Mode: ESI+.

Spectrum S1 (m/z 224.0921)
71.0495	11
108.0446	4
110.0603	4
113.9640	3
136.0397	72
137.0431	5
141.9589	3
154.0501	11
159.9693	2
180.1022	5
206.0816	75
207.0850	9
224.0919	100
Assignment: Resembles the [M+H]+ spectrum of N-Acetyl Mesalazine (CC(=O)Nc1ccc(O)c(C(=O)O)c1, m/z 196.0604); the precursor differs by +C2H4. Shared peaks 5, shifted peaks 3. Likely C11H13NO4, observed as [M+H]+. tR 178 s.
Peaks: 224.0919: precursor | 206.0816: C11H12NO3+ (loss of H2O) | 180.1022: C10H14NO2+ (loss of CO2) | 154.0501: C7H8NO3+ (loss of C4H6O) | 136.0397: C7H6NO2+ (loss of C4H8O2) | 108.0446: C6H6NO+

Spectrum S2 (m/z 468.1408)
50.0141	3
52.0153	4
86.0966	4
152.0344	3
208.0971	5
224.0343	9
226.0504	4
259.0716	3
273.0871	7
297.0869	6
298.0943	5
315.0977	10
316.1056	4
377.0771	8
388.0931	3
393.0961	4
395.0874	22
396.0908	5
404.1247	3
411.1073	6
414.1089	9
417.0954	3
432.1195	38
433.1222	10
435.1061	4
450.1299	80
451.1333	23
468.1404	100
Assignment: Level 4: C23H21N3O8 | [M+H]+. tR 179 s.
Peaks: 468.1404: precursor | 450.1299: C23H20N3O7+ (loss of H2O) | 432.1195: C23H18N3O6+ (loss of 2 H2O) | 414.1089: C23H16N3O5+ (loss of 3 H2O) | 411.1073: C22H19O8+ (loss of CH3N3) | 395.0874: C20H15N2O7+ (loss of C3H7NO) | 377.0771: C20H13N2O6+ (loss of C3H9NO2) | 315.0977: C16H15N2O5+ | 297.0869: C16H13N2O4+ | 273.0871: C14H13N2O4+ | 259.0716: C13H11N2O4+ | 226.0504: C13H8NO3+ | 208.0971: C11H14NO3+ | 152.0344: C7H6NO3+ | 86.0966: C5H12N+

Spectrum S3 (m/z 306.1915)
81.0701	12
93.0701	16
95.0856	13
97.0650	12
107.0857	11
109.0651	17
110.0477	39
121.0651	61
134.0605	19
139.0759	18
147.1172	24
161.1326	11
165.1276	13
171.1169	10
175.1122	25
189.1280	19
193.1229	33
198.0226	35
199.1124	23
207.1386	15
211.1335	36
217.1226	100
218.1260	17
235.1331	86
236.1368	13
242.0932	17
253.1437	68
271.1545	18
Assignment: Ion C14H28NO6+, likely [M+NH4]+ of C14H24O6; structure open. tR 180 s.
Possible structures for C14H24O6 [M+NH4]+ (probability): 3,10-dihydroxy-4,9-dimethyldodec-6-enedioic acid, CC(CC=CCC(C)C(O)CC(=O)O)C(O)CC(=O)O, p=0.29 | other, p=0.71
Peaks: 271.1545: C14H23O5+ (loss of H2O + NH3) | 253.1437: C14H21O4+ (loss of 2 H2O + NH3) | 235.1331: C14H19O3+ (loss of H9NO3) | 217.1226: C14H17O2+ (loss of H11NO4) | 211.1335: C12H19O3+ (loss of C2H9NO3) | 207.1386: C13H19O2+ (loss of CH9NO4) | 193.1229: C12H17O2+ | 189.1280: C13H17O+ | 175.1122: C12H15O+ | 171.1169: C13H15+ | 165.1276: C11H17O+ | 161.1326: C12H17+ | 147.1172: C11H15+ | 139.0759: C8H11O2+ | 121.0651: C8H9O+ | 109.0651: C7H9O+ | 107.0857: C8H11+ | 97.0650: C6H9O+ | 95.0856: C7H11+ | 93.0701: C7H9+ | 81.0701: C6H9+

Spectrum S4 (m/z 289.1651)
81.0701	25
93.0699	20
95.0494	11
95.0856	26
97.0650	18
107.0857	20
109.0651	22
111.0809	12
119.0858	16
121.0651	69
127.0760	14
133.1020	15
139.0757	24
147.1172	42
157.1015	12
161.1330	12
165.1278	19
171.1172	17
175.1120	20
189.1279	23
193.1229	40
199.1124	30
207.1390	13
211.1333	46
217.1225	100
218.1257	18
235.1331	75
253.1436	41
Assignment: Ion C14H25O6+, likely [M+H]+ of C14H24O6; structure open. tR 181 s.
Possible structures for C14H24O6 [M+H]+ (probability): 3,10-dihydroxy-4,9-dimethyldodec-6-enedioic acid, CC(CC=CCC(C)C(O)CC(=O)O)C(O)CC(=O)O, p=0.30 | other, p=0.70
Peaks: 253.1436: C14H21O4+ (loss of 2 H2O) | 235.1331: C14H19O3+ (loss of 3 H2O) | 217.1225: C14H17O2+ (loss of H8O4) | 211.1333: C12H19O3+ (loss of C2H6O3) | 207.1390: C13H19O2+ (loss of CH6O4) | 199.1124: C14H15O+ (loss of H10O5) | 193.1229: C12H17O2+ (loss of C2H8O4) | 189.1279: C13H17O+ | 175.1120: C12H15O+ | 171.1172: C13H15+ | 165.1278: C11H17O+ | 161.1330: C12H17+ | 157.1015: C12H13+ | 147.1172: C11H15+ | 139.0757: C8H11O2+ | 133.1020: C10H13+ | 127.0760: C7H11O2+ | 121.0651: C8H9O+ | 119.0858: C9H11+ | 111.0809: C7H11O+ | 109.0651: C7H9O+ | 107.0857: C8H11+ | 97.0650: C6H9O+ | 95.0856: C7H11+ | 95.0494: C6H7O+ | 93.0699: C7H9+ | 81.0701: C6H9+

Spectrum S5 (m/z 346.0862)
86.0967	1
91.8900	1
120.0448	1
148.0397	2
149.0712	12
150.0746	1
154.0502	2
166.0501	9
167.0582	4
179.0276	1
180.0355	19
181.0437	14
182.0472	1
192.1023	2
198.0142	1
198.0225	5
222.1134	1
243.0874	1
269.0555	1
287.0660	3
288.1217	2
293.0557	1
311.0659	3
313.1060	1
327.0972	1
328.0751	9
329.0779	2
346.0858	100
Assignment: Ion C16H16N3O4S+, likely [M+H]+ of C16H15N3O4S; structure open. Class: Benzimidazoles. tR 182 s.
Possible structures for C16H15N3O4S [M+H]+ (probability): COc1ccc2nc(SCc3[nH]cc(C(=O)O)c(=O)c3C)[nH]c2c1 (in silico), p=0.12 | COc1ccc2nc(SCc3[nH]cc(C)c(=O)c3C(=O)O)[nH]c2c1 (in silico), p=0.05 | other, p=0.83
Peaks: 346.0858: precursor | 328.0751: C16H14N3O3S+ (loss of H2O) | 269.0555: C14H9N2O4+ (loss of C2H7NS) | 198.0225: C8H8NO3S+ | 181.0437: C8H9N2OS+ | 180.0355: C8H8N2OS+• | 179.0276: C8H7N2OS+ | 167.0582: C8H9NO3+• | 166.0501: C8H8NO3+ | 154.0502: C7H8NO3+ | 149.0712: C8H9N2O+ | 148.0397: C8H6NO2+ | 120.0448: C7H6NO+

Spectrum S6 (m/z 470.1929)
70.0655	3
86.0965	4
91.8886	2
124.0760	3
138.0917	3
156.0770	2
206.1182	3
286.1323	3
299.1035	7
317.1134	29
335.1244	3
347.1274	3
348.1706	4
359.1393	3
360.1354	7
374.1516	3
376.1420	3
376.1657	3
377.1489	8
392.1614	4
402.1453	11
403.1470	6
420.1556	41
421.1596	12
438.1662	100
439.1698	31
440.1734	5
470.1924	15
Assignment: Ion C24H28N3O7+, likely [M+H]+ of C24H27N3O7; structure open. tR 183 s.
Peaks: 470.1924: precursor | 438.1662: C23H24N3O6+ (loss of CH4O) | 420.1556: C23H22N3O5+ (loss of CH6O2) | 402.1453: C23H20N3O4+ (loss of CH8O3) | 392.1614: C22H22N3O4+ (loss of C2H6O3) | 360.1354: C21H18N3O3+ | 348.1706: C21H22N3O2+ | 317.1134: C16H17N2O5+ | 299.1035: C16H15N2O4+

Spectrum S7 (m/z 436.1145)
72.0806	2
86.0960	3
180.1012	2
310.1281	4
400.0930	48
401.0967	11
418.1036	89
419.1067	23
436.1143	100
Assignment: Unknown. tR 183 s.

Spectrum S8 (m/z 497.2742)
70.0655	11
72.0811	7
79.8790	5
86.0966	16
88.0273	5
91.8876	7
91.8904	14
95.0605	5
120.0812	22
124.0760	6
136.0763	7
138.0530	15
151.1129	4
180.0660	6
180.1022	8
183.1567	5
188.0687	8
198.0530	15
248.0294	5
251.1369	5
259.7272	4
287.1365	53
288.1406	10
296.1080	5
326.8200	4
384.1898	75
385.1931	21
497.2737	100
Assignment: Ion C25H38N4NaO5+, likely [M+Na]+ of C25H38N4O5; structure open. Class: Polypeptides. tR 183 s.
Possible structures for C25H38N4O5 [M+Na]+ (probability): CCC(C)C(NC(=O)C1CCCN1C(=O)C(Cc1ccccc1)NC(=O)C(N)C(C)C)C(=O)O (in silico), p=0.07 | CC(C)CC(NC(=O)C1CCCN1C(=O)C(Cc1ccccc1)NC(=O)C(N)C(C)C)C(=O)O (in silico), p=0.06 | other, p=0.87
Peaks: 497.2737: precursor | 384.1898: C19H27N3NaO4+ | 251.1369: C11H20N2NaO3+ | 198.0530: C10H9NNaO2+ | 188.0687: C9H11NNaO2+ | 180.1022: C10H14NO2+ | 180.0660: C9H10NO3+ | 151.1129: C10H15O+ | 138.0530: C5H9NNaO2+ | 136.0763: C8H10NO+ | 124.0760: C7H10NO+ | 120.0812: C8H10N+ | 95.0605: C5H7N2+ | 86.0966: C5H12N+ | 72.0811: C4H10N+ | 70.0655: C4H8N+

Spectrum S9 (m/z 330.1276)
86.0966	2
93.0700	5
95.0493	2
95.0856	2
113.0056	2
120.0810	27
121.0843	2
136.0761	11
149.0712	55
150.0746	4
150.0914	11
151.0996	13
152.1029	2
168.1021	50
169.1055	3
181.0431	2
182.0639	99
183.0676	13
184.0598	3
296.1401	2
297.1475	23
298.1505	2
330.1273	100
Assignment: Level 2: Ufiprazole | C17H19N3O2S | [M+H]+ | COc1ccc2nc(SCc3ncc(C)c(OC)c3C)[nH]c2c1. Class: Organoheterocyclic compounds > Benzimidazoles. tR 184 s.
Peaks: 330.1273: precursor | 297.1475: C17H19N3O2+• | 182.0639: C9H12NOS+ | 168.1021: C9H14NO2+ | 151.0996: C9H13NO+• | 150.0914: C9H12NO+ | 149.0712: C8H9N2O+ | 136.0761: C8H10NO+ | 120.0810: C8H10N+

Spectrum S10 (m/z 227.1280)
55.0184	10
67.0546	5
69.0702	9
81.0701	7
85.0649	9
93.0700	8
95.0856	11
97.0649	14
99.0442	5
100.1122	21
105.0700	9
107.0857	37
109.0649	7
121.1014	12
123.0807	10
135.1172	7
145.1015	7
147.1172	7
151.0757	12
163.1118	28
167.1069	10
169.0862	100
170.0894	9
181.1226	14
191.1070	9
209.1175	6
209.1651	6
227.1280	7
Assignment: Composition C12H19O4+; not identified further. tR 185 s.
Peaks: 227.1280: precursor | 209.1175: C12H17O3+ (loss of H2O) | 191.1070: C12H15O2+ (loss of 2 H2O) | 181.1226: C11H17O2+ (loss of CH2O2) | 169.0862: C9H13O3+ (loss of C3H6O) | 167.1069: C10H15O2+ (loss of C2H4O2) | 163.1118: C11H15O+ (loss of CH2O2 + H2O) | 151.0757: C9H11O2+ (loss of C3H8O2) | 147.1172: C11H15+ (loss of CH4O4) | 145.1015: C11H13+ (loss of CH6O4) | 135.1172: C10H15+ (loss of C2H4O4) | 123.0807: C8H11O+ | 121.1014: C9H13+ | 109.0649: C7H9O+ | 107.0857: C8H11+ | 105.0700: C8H9+ | 99.0442: C5H7O2+ | 97.0649: C6H9O+ | 95.0856: C7H11+ | 93.0700: C7H9+ | 85.0649: C5H9O+ | 81.0701: C6H9+ | 69.0702: C5H9+ | 67.0546: C5H7+ | 55.0184: C3H3O+

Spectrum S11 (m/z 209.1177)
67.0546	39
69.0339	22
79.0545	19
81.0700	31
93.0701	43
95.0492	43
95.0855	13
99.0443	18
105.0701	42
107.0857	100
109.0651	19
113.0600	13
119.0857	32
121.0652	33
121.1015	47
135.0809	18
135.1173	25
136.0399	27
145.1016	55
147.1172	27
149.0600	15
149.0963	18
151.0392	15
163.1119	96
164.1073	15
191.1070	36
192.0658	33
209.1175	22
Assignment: Composition C12H17O3+; not identified further. tR 185 s.
Peaks: 209.1175: precursor | 191.1070: C12H15O2+ (loss of H2O) | 163.1119: C11H15O+ (loss of CH2O2) | 151.0392: C8H7O3+ (loss of C4H10) | 149.0963: C10H13O+ (loss of C2H4O2) | 149.0600: C9H9O2+ (loss of C3H8O) | 147.1172: C11H15+ (loss of CH2O3) | 145.1016: C11H13+ (loss of CH2O2 + H2O) | 135.1173: C10H15+ (loss of C2H2O3) | 135.0809: C9H11O+ (loss of C3H6O2) | 121.1015: C9H13+ (loss of C3H4O3) | 121.0652: C8H9O+ (loss of C4H8O2) | 119.0857: C9H11+ (loss of C3H6O3) | 113.0600: C6H9O2+ (loss of C6H8O) | 109.0651: C7H9O+ | 107.0857: C8H11+ | 105.0701: C8H9+ | 99.0443: C5H7O2+ | 95.0855: C7H11+ | 95.0492: C6H7O+ | 93.0701: C7H9+ | 81.0700: C6H9+ | 79.0545: C6H7+ | 69.0339: C4H5O+ | 67.0546: C5H7+

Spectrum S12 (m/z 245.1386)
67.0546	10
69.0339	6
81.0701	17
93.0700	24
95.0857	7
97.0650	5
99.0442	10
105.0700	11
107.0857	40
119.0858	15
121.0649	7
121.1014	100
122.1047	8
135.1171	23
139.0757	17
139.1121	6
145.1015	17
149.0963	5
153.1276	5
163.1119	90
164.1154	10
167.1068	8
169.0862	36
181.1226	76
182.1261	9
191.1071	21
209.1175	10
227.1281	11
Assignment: Ion C12H21O5+, likely [M+H]+ of C12H20O5; structure open. tR 188 s.
Peaks: 227.1281: C12H19O4+ (loss of H2O) | 209.1175: C12H17O3+ (loss of 2 H2O) | 191.1071: C12H15O2+ (loss of 3 H2O) | 181.1226: C11H17O2+ (loss of CH2O2 + H2O) | 169.0862: C9H13O3+ (loss of C3H8O2) | 167.1068: C10H15O2+ (loss of C2H6O3) | 163.1119: C11H15O+ (loss of CH6O4) | 153.1276: C10H17O+ (loss of C2H4O4) | 149.0963: C10H13O+ (loss of C2H8O4) | 145.1015: C11H13+ | 139.1121: C9H15O+ | 139.0757: C8H11O2+ | 135.1171: C10H15+ | 121.1014: C9H13+ | 121.0649: C8H9O+ | 119.0858: C9H11+ | 107.0857: C8H11+ | 105.0700: C8H9+ | 99.0442: C5H7O2+ | 97.0650: C6H9O+ | 95.0857: C7H11+ | 93.0700: C7H9+ | 81.0701: C6H9+ | 69.0339: C4H5O+ | 67.0546: C5H7+

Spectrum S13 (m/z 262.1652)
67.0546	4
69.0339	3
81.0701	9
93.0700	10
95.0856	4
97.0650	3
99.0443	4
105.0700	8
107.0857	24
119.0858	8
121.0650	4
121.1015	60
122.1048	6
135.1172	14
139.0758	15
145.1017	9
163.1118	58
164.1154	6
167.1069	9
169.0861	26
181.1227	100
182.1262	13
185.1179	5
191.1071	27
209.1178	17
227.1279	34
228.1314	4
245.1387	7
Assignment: Ion C12H24NO5+, likely [M+NH4]+ of C12H20O5; structure open. tR 189 s.
Peaks: 245.1387: C12H21O5+ (loss of NH3) | 227.1279: C12H19O4+ (loss of H2O + NH3) | 209.1178: C12H17O3+ (loss of 2 H2O + NH3) | 191.1071: C12H15O2+ (loss of H9NO3) | 185.1179: C10H17O3+ (loss of C2H7NO2) | 181.1227: C11H17O2+ (loss of CH7NO3) | 169.0861: C9H13O3+ (loss of C3H11NO2) | 167.1069: C10H15O2+ (loss of C2H9NO3) | 163.1118: C11H15O+ (loss of CH9NO4) | 145.1017: C11H13+ | 139.0758: C8H11O2+ | 135.1172: C10H15+ | 121.1015: C9H13+ | 121.0650: C8H9O+ | 119.0858: C9H11+ | 107.0857: C8H11+ | 105.0700: C8H9+ | 99.0443: C5H7O2+ | 95.0856: C7H11+ | 93.0700: C7H9+ | 81.0701: C6H9+ | 67.0546: C5H7+

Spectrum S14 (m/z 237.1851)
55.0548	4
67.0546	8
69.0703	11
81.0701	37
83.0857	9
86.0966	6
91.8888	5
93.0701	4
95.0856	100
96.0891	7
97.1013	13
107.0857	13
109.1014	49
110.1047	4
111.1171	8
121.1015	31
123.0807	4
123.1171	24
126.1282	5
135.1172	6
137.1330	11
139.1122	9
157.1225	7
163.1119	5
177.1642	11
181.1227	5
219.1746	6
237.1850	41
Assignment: Composition C15H25O2+; not identified further. tR 190 s.
Peaks: 237.1850: precursor | 219.1746: C15H23O+ (loss of H2O) | 181.1227: C11H17O2+ (loss of C4H8) | 177.1642: C13H21+ (loss of C2H4O2) | 163.1119: C11H15O+ (loss of C4H10O) | 157.1225: C9H17O2+ (loss of C6H8) | 139.1122: C9H15O+ (loss of C6H10O) | 137.1330: C10H17+ | 135.1172: C10H15+ | 123.1171: C9H15+ | 121.1015: C9H13+ | 111.1171: C8H15+ | 109.1014: C8H13+ | 107.0857: C8H11+ | 97.1013: C7H13+ | 95.0856: C7H11+ | 93.0701: C7H9+ | 83.0857: C6H11+ | 81.0701: C6H9+ | 69.0703: C5H9+ | 67.0546: C5H7+

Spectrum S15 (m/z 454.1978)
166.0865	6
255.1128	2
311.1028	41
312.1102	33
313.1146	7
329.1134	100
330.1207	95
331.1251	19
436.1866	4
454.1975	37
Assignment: Level 4: C24H27N3O6 | [M+H]+. tR 191 s.
Peaks: 454.1975: precursor | 330.1207: C17H18N2O5+• | 329.1134: C17H17N2O5+ | 312.1102: C17H16N2O4+• | 311.1028: C17H15N2O4+ | 166.0865: C9H12NO2+

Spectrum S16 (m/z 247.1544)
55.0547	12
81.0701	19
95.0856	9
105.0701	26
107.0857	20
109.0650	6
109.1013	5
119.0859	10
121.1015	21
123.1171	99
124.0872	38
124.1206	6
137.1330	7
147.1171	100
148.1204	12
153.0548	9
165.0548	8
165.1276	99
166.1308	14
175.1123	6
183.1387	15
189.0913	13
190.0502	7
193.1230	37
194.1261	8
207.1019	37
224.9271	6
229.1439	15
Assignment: Composition C12H23O5+; not identified further. tR 195 s.
Peaks: 229.1439: C12H21O4+ (loss of H2O) | 193.1230: C12H17O2+ (loss of 3 H2O) | 183.1387: C11H19O2+ (loss of CH2O2 + H2O) | 175.1123: C12H15O+ (loss of H8O4) | 165.1276: C11H17O+ (loss of CH6O4) | 147.1171: C11H15+ | 137.1330: C10H17+ | 123.1171: C9H15+ | 121.1015: C9H13+ | 119.0859: C9H11+ | 109.1013: C8H13+ | 109.0650: C7H9O+ | 107.0857: C8H11+ | 105.0701: C8H9+ | 95.0856: C7H11+ | 81.0701: C6H9+ | 55.0547: C4H7+

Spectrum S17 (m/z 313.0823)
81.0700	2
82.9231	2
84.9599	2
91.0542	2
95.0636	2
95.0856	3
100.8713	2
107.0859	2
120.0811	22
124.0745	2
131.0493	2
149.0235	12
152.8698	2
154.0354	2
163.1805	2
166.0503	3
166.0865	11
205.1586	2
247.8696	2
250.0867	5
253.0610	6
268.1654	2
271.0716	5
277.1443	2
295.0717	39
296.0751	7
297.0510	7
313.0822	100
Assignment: Ion C16H13N2O5+, likely [M+H]+ of C16H12N2O5; structure open. tR 196 s.
Possible structures for C16H12N2O5 [M+H]+ (probability): Nocarbenzoxazole A, CC(=O)Nc1cc(-c2nc3cc(C(=O)O)ccc3o2)ccc1O, p=0.15 | other, p=0.85
Peaks: 313.0822: precursor | 297.0510: C15H9N2O5+ (loss of CH4) | 295.0717: C16H11N2O4+ (loss of H2O) | 271.0716: C14H11N2O4+ (loss of C2H2O) | 253.0610: C14H9N2O3+ (loss of C2H4O2) | 166.0503: C8H8NO3+ | 149.0235: C8H5O3+ | 131.0493: C9H7O+ | 91.0542: C7H7+

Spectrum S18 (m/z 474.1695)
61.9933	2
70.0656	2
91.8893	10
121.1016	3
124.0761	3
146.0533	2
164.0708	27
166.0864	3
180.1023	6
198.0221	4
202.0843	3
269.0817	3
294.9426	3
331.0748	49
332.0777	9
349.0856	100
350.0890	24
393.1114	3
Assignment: No annotation. tR 200 s.

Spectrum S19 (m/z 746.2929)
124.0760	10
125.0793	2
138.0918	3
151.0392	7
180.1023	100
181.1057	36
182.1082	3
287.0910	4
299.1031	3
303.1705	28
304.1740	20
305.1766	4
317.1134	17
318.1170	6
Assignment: Unknown. tR 201 s.

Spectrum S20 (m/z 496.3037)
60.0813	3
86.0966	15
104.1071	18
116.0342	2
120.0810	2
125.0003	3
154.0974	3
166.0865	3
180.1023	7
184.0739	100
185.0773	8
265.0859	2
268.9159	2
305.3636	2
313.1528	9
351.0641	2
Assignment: Lipid PC 15:0 (C23H46NO8P, [M+H]+); chains and positions are not fixed. tR 201 s.
Peaks: 184.0739: C5H15NO4P+ | 180.1023: C10H14NO2+ | 104.1071: C5H14NO+ | 86.0966: C5H12N+

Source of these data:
Species: Homo sapiens
Instrument: Q Exactive
Study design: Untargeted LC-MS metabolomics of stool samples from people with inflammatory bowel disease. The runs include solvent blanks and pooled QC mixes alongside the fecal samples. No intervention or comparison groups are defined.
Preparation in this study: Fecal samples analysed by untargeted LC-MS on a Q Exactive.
Material: feces
Clinical group: inflammatory bowel disease
Study: IBD Stool Samples Metabolomics
